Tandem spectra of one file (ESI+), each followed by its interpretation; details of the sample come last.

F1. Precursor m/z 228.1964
95.086	586 C7H11+
97.102	283 C7H13+
109.101	560 C8H13+
119.086	126 C9H11+
133.102	245 C10H13+
135.117	123 C10H15+
147.117	128 C11H15+
149.132	136 C11H17+
151.149	132 C11H19+
175.149	1000 C13H19+
193.159	700 C13H21O+
210.186	746 C13H24NO+
211.170	340 C13H23O2+
228.197	828 precursor
Identity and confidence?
Composition C13H26NO2+; not identified further. Likely class: Fatty Acyls. Retention time: 608 s.

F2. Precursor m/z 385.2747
91.054	364 C7H7+
93.070	492 C7H9+
95.086	301 C7H11+
105.070	298 C8H9+
107.086	283 C8H11+
117.070	192 C9H9+
119.086	356 C9H11+
121.102	176 C9H13+
131.086	307 C10H11+
133.102	221 C10H13+
145.102	210 C11H13+
147.117	135 C11H15+
159.117	121 C12H15+
385.275	1000 precursor
What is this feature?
Composition C25H37O3+; not identified further. Retention time: 716 s.

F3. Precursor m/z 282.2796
95.086	53 C7H11+
97.101	107 C7H13+
100.076	43 C5H10NO+
109.101	50 C8H13+
111.117	71 C8H15+
114.092	69 C6H12NO+
121.101	49 C9H13+
128.107	59 C7H14NO+
135.117	65 C10H15+
149.133	64 C11H17+
163.149	41
247.243	219 C18H31+
265.253	229 C18H33O+
282.280	1000 precursor
Identity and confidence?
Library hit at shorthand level: FA 18:1 amide | C18H35NO | [M+H]+. Compound class: fatty acid amide. Retention time: 721 s.

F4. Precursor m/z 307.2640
95.086	104 C7H11+
99.045	22 C5H7O2+
109.102	86 C8H13+
121.102	27 C9H13+
123.117	45 C9H15+
133.103	20
137.134	24
149.133	22 C11H17+
151.150	24
163.150	23
237.243	35
245.228	62 C18H29+
262.232	13
307.263	1000 precursor
Which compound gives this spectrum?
Composition C20H35O2+; not identified further. Retention time: 582 s.

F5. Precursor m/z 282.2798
95.086	53 C7H11+
97.101	84 C7H13+
100.076	42 C5H10NO+
109.101	47 C8H13+
111.117	72 C8H15+
114.092	79 C6H12NO+
121.101	42 C9H13+
128.107	64 C7H14NO+
135.117	66 C10H15+
149.133	63 C11H17+
163.149	43
247.243	217 C18H31+
265.253	186 C18H33O+
282.280	1000 precursor
Which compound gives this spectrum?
FA 18:1 amide, C18H35NO, [M+H]+ (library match). Double-bond position and branching are not determined. Belongs to fatty acid amide. Retention time: 620 s.

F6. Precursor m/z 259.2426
95.085	49 C7H11+
109.101	76 C8H13+
123.117	86 C9H15+
125.133	224 C9H17+
133.101	44 C10H13+
135.117	470 C10H15+
137.133	44 C10H17+
149.133	199 C11H17+
163.148	71 C12H19+
175.148	68 C13H19+
177.164	163 C13H21+
189.164	57 C14H21+
203.180	137 C15H23+
259.243	1000 precursor
Identity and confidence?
Composition C19H31+; not identified further. Retention time: 587 s.

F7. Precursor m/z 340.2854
95.086	390 C7H11+
97.101	133 C7H13+
109.101	230 C8H13+
111.117	152 C8H15+
114.055	176 C5H8NO2+
118.050	214 C4H8NO3+
121.101	224 C9H13+
123.117	147 C9H15+
135.117	161 C10H15+
211.206	425 C14H27O+
247.242	195 C18H31+
308.260	520 C19H34NO2+
310.276	307 C19H36NO2+
322.276	1000 C20H36NO2+
Best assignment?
Composition C20H38NO3+; not identified further. Retention time: 533 s.

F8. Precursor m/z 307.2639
95.086	80 C7H11+
109.101	62 C8H13+
121.102	17 C9H13+
123.117	48 C9H15+
133.101	13 C10H13+
137.132	33 C10H17+
147.117	15 C11H15+
151.148	33 C11H19+
163.148	18 C12H19+
165.165	16 C12H21+
175.150	13 C13H19+
237.242	26
245.227	47 C18H29+
307.263	1000 precursor
Identity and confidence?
Composition C20H35O2+; not identified further. Retention time: 566 s.

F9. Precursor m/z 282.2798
95.086	101 C7H11+
97.101	172 C7H13+
100.076	82 C5H10NO+
109.101	81 C8H13+
111.081	66 C7H11O+
111.117	131 C8H15+
114.092	130 C6H12NO+
121.102	80 C9H13+
128.107	114 C7H14NO+
135.117	108 C10H15+
149.133	91 C11H17+
247.243	283 C18H31+
265.254	220 C18H33O+
282.280	1000 precursor
Which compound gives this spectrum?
FA 18:1 amide, C18H35NO, [M+H]+ (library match). Class: fatty acid amide. Retention time: 459 s.

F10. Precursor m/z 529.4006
104.107	530 C5H14NO+
184.045	11
184.074	1000 C9H12O4+•
258.111	31
346.334	27
452.317	11
511.390	95 C32H51N2O3+
529.401	304 precursor
What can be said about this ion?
The ion is best explained as C32H53N2O4+. Retention time: 499 s.

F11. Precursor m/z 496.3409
104.107	515 C5H14NO+
184.050	14
184.074	1000 C5H15NO4P+
258.111	25
313.275	36
478.331	102 C24H49NO6P+
496.342	280 precursor
Identity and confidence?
lysophosphatidylcholine; LPC 16:0; C24H50NO7P; [M+H]+. Retention time: 468 s.

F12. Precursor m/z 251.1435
105.070	158 C8H9+
153.071	9 C12H9+
173.097	7 C12H13O+
233.039	5
251.144	1000 precursor
Which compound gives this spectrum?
Composition C18H19O+; not identified further. Retention time: 513 s.

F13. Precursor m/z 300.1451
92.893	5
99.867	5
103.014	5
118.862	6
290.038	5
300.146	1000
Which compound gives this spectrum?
Not annotated. Retention time: 746 s.

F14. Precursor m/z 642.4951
149.133	142 C11H17+
159.117	63 C12H15+
167.144	204 C11H19O+
195.139	59 C12H19O2+
213.149	498 C12H21O3+
231.160	1000 C12H23O4+
277.218	255 C18H29O2+
295.228	753 C18H31O3+
310.316	29
313.240	249
407.276	33
507.370	101
574.710	43
607.455	42
What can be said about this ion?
Ion C36H68NO8+, likely [M+NH4]+ of C36H64O8; structure open. Retention time: 693 s.

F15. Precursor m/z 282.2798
95.086	44 C7H11+
97.101	82 C7H13+
100.076	42 C5H10NO+
109.102	40 C8H13+
111.117	64 C8H15+
114.092	74 C6H12NO+
121.102	41 C9H13+
128.107	54 C7H14NO+
135.117	62 C10H15+
149.133	43 C11H17+
163.149	45
247.243	213 C18H31+
265.254	214 C18H33O+
282.280	1000 precursor
What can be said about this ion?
C18H35NO, seen as [M+H]+: FA 18:1 amide. Class: fatty acid amide. Retention time: 742 s.

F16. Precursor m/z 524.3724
104.107	544 C5H14NO+
184.074	1000 C5H15NO4P+
258.111	30
341.306	33
506.363	103 C26H53NO6P+
524.373	340 precursor
What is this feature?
lysophosphatidylcholine; LPC 18:0; C26H54NO7P; [M+H]+. Retention time: 567 s.

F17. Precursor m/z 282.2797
95.086	44 C7H11+
97.101	88 C7H13+
109.101	41 C8H13+
111.117	59 C8H15+
114.092	77 C6H12NO+
121.101	41 C9H13+
128.107	64 C7H14NO+
135.117	61 C10H15+
142.123	47 C8H16NO+
149.133	61 C11H17+
163.149	45
247.243	191 C18H31+
265.253	207 C18H33O+
282.280	1000 precursor
Identity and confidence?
C18H35NO, seen as [M+H]+: FA 18:1 amide. (fatty acid amide). Retention time: 546 s.

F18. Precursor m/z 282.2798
95.086	46 C7H11+
97.101	77 C7H13+
109.101	38 C8H13+
111.117	55 C8H15+
114.092	66 C6H12NO+
121.102	31 C9H13+
123.117	34 C9H15+
128.107	41 C7H14NO+
135.117	46 C10H15+
142.123	34 C8H16NO+
149.133	35 C11H17+
247.243	149 C18H31+
265.254	161 C18H33O+
282.280	1000 precursor
Best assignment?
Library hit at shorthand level: FA 18:1 amide | C18H35NO | [M+H]+. Class: fatty acid amide. Retention time: 497 s.

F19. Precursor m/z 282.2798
95.086	31 C7H11+
97.101	56 C7H13+
100.076	24 C5H10NO+
111.117	39 C8H15+
114.092	38 C6H12NO+
121.102	24 C9H13+
128.107	36 C7H14NO+
135.117	31 C10H15+
149.133	30 C11H17+
200.202	28 C12H26NO+
247.243	111 C18H31+
252.270	27 C17H34N+
265.254	109 C18H33O+
282.280	1000 precursor
What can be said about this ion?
Composition C18H36NO+; not identified further. Likely class: Fatty Acyls. Retention time: 507 s.

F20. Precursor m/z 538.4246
104.107	1000 C5H14NO+
125.000	31
167.981	24
184.074	190 C5H15NO4P+
538.425	454 precursor
Identity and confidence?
Composition C28H61NO6P+; not identified further. Retention time: 756 s.

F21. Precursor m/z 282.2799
95.086	55 C7H11+
97.101	99 C7H13+
100.076	44 C5H10NO+
109.102	45 C8H13+
111.117	73 C8H15+
114.092	73 C6H12NO+
121.102	45 C9H13+
128.107	58 C7H14NO+
135.117	68 C10H15+
142.123	38 C8H16NO+
149.133	62 C11H17+
247.243	215 C18H31+
265.254	210 C18H33O+
282.280	1000 precursor
Identity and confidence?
FA 18:1 amide, C18H35NO, [M+H]+ (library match). The chain is known only by its carbons and double bonds. (fatty acid amide). Retention time: 600 s.

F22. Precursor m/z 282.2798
95.086	45 C7H11+
97.101	95 C7H13+
100.076	42 C5H10NO+
109.101	51 C8H13+
111.117	76 C8H15+
114.092	84 C6H12NO+
128.107	65 C7H14NO+
135.117	79 C10H15+
142.123	51 C8H16NO+
149.133	57 C11H17+
163.149	50
247.243	213 C18H31+
265.254	227 C18H33O+
282.280	1000 precursor
What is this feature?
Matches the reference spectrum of FA 18:1 amide: C18H35NO, ion [M+H]+. The chain is known only by its carbons and double bonds. Compound class: fatty acid amide. Retention time: 610 s.

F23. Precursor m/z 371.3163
95.086	106 C7H11+
97.066	56 C6H9O+
97.102	59 C7H13+
107.086	54 C8H11+
109.102	131 C8H13+
121.102	243 C9H13+
123.118	69 C9H15+
135.117	239 C10H15+
149.133	134 C11H17+
158.966	70
165.165	55
247.243	411
265.254	198 C18H33O+
309.280	1000 C20H37O2+
Identity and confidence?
Ion C22H43O4+, likely [M+H]+ of C22H42O4; structure open. Likely class: Fatty Acyls. Retention time: 676 s.
Ranked candidates for C22H42O4 [M+H]+: 2-(2-hydroxyethoxy)ethyl (Z)-octadec-9-enoate, CCCCCCCCC=CCCCCCCCC(=O)OCCOCCO (0.48); other (0.52)

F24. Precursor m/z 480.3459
104.107	260 C5H14NO+
125.000	20 C2H6O4P+
181.027	65 C5H10O5P+
184.074	101 C5H15NO4P+
240.101	116 C8H19NO5P+
308.297	6
339.291	68 C21H39O3+
480.347	1000 precursor
Which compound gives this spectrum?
Ion C24H51NO6P+, likely [M+H]+ of C24H50NO6P; structure open. Likely class: Glycerophospholipids. Retention time: 490 s.

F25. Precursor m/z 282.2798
95.086	55 C7H11+
97.101	94 C7H13+
100.076	47 C5H10NO+
109.102	41 C8H13+
111.117	68 C8H15+
114.092	74 C6H12NO+
121.101	40 C9H13+
128.107	63 C7H14NO+
135.117	72 C10H15+
149.133	62 C11H17+
163.149	41
247.243	217 C18H31+
265.254	208 C18H33O+
282.280	1000 precursor
Best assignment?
[M+H]+ of FA 18:1 amide, C18H35NO; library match, given at the level the spectrum supports. Double-bond position and branching are not determined. Belongs to fatty acid amide. Retention time: 731 s.

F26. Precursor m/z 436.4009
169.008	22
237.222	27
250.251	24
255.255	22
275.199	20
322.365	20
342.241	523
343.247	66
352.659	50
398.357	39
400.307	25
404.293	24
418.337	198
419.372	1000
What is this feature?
Unknown. Retention time: 702 s.

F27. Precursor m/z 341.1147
93.057	28
95.085	12
110.932	11
175.136	184 C12H17N+•
206.100	76 C12H16NS+
226.054	12
259.037	1000 C13H11N2S2+
259.073	25
296.296	327
305.261	11
319.251	15
324.332	12
341.115	226 precursor
Annotation?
Ion C19H21N2S2+, likely [M+H]+ of C19H20N2S2; structure open. Likely class: Benzothiazoles. Retention time: 550 s.
Ranked candidates for C19H20N2S2 [M+H]+: c1ccc2sc(Sc3ccc(NC4CCCCC4)cc3)nc2c1 (in silico) (0.16); other (0.84)

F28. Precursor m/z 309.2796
95.086	20 C7H11+
97.101	26 C7H13+
99.045	13 C5H7O2+
107.086	8 C8H11+
109.101	16 C8H13+
111.118	13 C8H15+
121.102	15 C9H13+
129.074	12
135.117	8 C10H15+
139.113	8 C9H15O+
149.133	6 C11H17+
172.123	8
247.244	9
309.279	1000 precursor
Which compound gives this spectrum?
Composition C20H37O2+; not identified further. Retention time: 667 s.

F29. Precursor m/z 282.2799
97.101	67 C7H13+
100.076	30 C5H10NO+
109.102	33 C8H13+
111.117	51 C8H15+
114.092	54 C6H12NO+
121.101	31 C9H13+
128.107	41 C7H14NO+
135.117	37 C10H15+
142.123	30 C8H16NO+
149.133	41 C11H17+
163.149	30
247.243	138 C18H31+
265.254	144 C18H33O+
282.280	1000 precursor
Best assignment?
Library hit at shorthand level: FA 18:1 amide | C18H35NO | [M+H]+. Compound class: fatty acid amide. Retention time: 568 s.

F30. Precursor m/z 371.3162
95.086	104 C7H11+
97.065	73 C6H9O+
97.101	57 C7H13+
107.086	77 C8H11+
109.102	81 C8H13+
121.101	211 C9H13+
135.117	194 C10H15+
149.133	125 C11H17+
158.965	74
163.148	54 C12H19+
247.243	463
265.253	204 C18H33O+
309.280	1000 C20H37O2+
310.311	102
What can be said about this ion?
Ion C22H43O4+, likely [M+H]+ of C22H42O4; structure open. Likely class: Fatty Acyls. Retention time: 646 s.
Ranked candidates for C22H42O4 [M+H]+: 2-(2-hydroxyethoxy)ethyl (Z)-octadec-9-enoate, CCCCCCCCC=CCCCCCCCC(=O)OCCOCCO (0.48); other (0.52)

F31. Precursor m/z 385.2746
91.054	342 C7H7+
93.070	445 C7H9+
95.086	308 C7H11+
105.070	265 C8H9+
107.086	277 C8H11+
117.070	186 C9H9+
119.086	399 C9H11+
121.101	169 C9H13+
131.086	326 C10H11+
133.101	229 C10H13+
145.102	201 C11H13+
147.117	165 C11H15+
159.117	130 C12H15+
385.275	1000 precursor
Identity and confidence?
Composition C25H37O3+; not identified further. Retention time: 728 s.

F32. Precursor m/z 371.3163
95.086	55 C7H11+
97.101	75 C7H13+
101.060	53 C5H9O2+
107.086	55 C8H11+
109.102	83 C8H13+
121.101	182 C9H13+
129.056	96 C6H9O3+
135.118	211 C10H15+
148.883	64
149.133	107 C11H17+
158.965	117
247.242	396
265.254	221
309.280	1000 C20H37O2+
What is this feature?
Ion C22H43O4+, likely [M+H]+ of C22H42O4; structure open. Likely class: Fatty Acyls. Retention time: 666 s.
Ranked candidates for C22H42O4 [M+H]+: 2-(2-hydroxyethoxy)ethyl (Z)-octadec-9-enoate, CCCCCCCCC=CCCCCCCCC(=O)OCCOCCO (0.48); other (0.52)

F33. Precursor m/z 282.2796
95.086	33 C7H11+
97.101	55 C7H13+
109.101	24 C8H13+
111.117	36 C8H15+
114.092	44 C6H12NO+
128.107	34 C7H14NO+
135.117	35 C10H15+
142.123	25 C8H16NO+
149.133	28 C11H17+
156.139	22 C9H18NO+
163.149	24
247.243	152 C18H31+
265.254	175 C18H33O+
282.280	1000 precursor
Identity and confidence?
C18H35NO, seen as [M+H]+: FA 18:1 amide. Belongs to fatty acid amide. Retention time: 649 s.

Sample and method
Organism or sample type: Homo sapiens
Mass spectrometer: LTQ Orbitrap Velos
Preparation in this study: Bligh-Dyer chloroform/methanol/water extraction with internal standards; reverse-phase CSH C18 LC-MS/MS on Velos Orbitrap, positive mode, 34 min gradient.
Treatment: mock infection
Material: cells
Strain: HEK293T-ACE2
Title: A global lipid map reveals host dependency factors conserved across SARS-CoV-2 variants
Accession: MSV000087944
